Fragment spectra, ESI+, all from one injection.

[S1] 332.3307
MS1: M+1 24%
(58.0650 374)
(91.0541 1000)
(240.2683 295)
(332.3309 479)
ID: The ion is C23H42N+. Likely class: Benzene and substituted derivatives. Estimated probability 1.00. RT 9.5 min. CE 50.

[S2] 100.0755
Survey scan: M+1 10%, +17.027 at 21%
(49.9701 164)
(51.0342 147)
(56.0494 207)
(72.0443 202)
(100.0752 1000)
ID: The ion is C5H10NO+. Estimated probability 0.99. RT 9.5 min. CE 50.

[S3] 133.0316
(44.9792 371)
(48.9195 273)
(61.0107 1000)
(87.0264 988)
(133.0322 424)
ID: The ion is C5H9O2S+. Estimated probability 1.00. RT 9.4 min. CE 50.

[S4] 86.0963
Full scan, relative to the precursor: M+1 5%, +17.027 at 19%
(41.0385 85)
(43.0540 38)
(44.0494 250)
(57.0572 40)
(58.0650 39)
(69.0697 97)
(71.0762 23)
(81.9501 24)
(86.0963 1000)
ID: The ion is C5H12N+. Estimated probability 1.00. RT 9.5 min. CE 50.

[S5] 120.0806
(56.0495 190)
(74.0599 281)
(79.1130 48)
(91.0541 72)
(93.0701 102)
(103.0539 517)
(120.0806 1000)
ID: The ion is C8H10N+. May be an in-source fragment. Estimated probability 1.00. RT 9.4 min. CE 50.

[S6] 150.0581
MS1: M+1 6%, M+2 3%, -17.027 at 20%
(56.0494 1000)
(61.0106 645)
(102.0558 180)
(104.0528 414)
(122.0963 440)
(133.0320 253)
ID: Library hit: Methionine; C5H11NO2S; [M+H]+; CSCCC(N)C(=O)O. Belongs to Organic acids and derivatives / Carboxylic acids and derivatives. RT 9.5 min. CE 50.

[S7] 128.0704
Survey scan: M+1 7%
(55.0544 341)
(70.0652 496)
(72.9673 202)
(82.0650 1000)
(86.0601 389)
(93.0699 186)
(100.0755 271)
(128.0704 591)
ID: The ion is C6H10NO2+. Estimated probability 1.00. RT 9.5 min. CE 50.

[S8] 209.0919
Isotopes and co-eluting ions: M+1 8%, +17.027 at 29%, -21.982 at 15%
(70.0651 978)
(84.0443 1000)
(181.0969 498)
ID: The ion is C10H13N2O3+. Likely class: Carboxylic acids and derivatives. Estimated probability 1.00. RT 9.5 min. CE 50.
Possible structures (probability): 1,7-diazatricyclo[7.3.0.03,7]dodecane-2,6,8-trione, O=C1C2CCC(=O)N2C(=O)C2CCCN12 as [M+H]+ 0.21; Cyclo(Pro-Glu), O=C(O)CCC1NC(=O)C2CCCN2C1=O as [M+H-H2O]+ 0.10; PyroGlu-Pro, O=C1CCC(C(=O)N2CCCC2C(=O)O)N1 as [M+H-H2O]+ 0.06; none of these 0.63

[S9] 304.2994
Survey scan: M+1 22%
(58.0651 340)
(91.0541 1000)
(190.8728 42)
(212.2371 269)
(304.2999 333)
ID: The ion is C21H38N+. Likely class: Benzene and substituted derivatives. Estimated probability 1.00. RT 9.4 min. CE 50.

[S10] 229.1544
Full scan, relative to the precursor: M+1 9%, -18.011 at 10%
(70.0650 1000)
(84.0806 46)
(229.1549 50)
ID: The ion is C11H21N2O3+. Estimated probability 0.90. RT 9.5 min. CE 50.

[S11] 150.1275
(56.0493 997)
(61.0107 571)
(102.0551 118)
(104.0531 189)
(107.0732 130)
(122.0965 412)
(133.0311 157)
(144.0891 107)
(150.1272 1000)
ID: The ion is C10H16N+. Estimated probability 0.99. RT 9.4 min. CE 50.

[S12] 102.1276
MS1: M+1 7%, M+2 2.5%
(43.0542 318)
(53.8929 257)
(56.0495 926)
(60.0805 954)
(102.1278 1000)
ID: The ion is C6H16N+. Likely class: Organonitrogen compounds. Estimated probability 1.00. RT 9.5 min. CE 50.

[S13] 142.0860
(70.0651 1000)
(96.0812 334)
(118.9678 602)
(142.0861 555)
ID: The ion is C7H12NO2+. Estimated probability 1.00. RT 9.5 min. CE 50.

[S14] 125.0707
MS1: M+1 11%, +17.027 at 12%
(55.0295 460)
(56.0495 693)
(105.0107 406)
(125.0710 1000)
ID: The ion is C6H9N2O+. Estimated probability 0.96. RT 9.5 min. CE 50.

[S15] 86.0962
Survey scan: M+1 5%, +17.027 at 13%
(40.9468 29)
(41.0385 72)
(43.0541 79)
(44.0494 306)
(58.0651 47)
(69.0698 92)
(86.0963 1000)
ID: The ion is C5H12N+. Estimated probability 1.00. RT 9.5 min. CE 50.

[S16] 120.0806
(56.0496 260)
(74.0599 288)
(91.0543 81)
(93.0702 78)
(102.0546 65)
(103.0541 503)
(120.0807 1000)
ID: The ion is C8H10N+. May be an in-source fragment. Estimated probability 1.00. RT 9.5 min. CE 50.

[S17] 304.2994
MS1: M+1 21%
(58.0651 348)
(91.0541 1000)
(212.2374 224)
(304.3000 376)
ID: The ion is C21H38N+. Likely class: Benzene and substituted derivatives. Estimated probability 1.00. RT 9.5 min. CE 50.

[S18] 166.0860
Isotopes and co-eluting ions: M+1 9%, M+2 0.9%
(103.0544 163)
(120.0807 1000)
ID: [M+H]+ of C9H11NO2: Phenylalanine, NC(Cc1ccccc1)C(=O)O. Likely class: Carboxylic acids and derivatives. Estimated probability 0.94. RT 9.5 min. CE 50.
Possible structures for C9H11NO2 [M+H]+ (probability): Phenylalanine, NC(Cc1ccccc1)C(=O)O 0.94; none of these 0.06

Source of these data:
Mass spectrometer: Thermo Orbitrap Exploris 240
Run type: blank
Sample: material: Bacterial cells
Data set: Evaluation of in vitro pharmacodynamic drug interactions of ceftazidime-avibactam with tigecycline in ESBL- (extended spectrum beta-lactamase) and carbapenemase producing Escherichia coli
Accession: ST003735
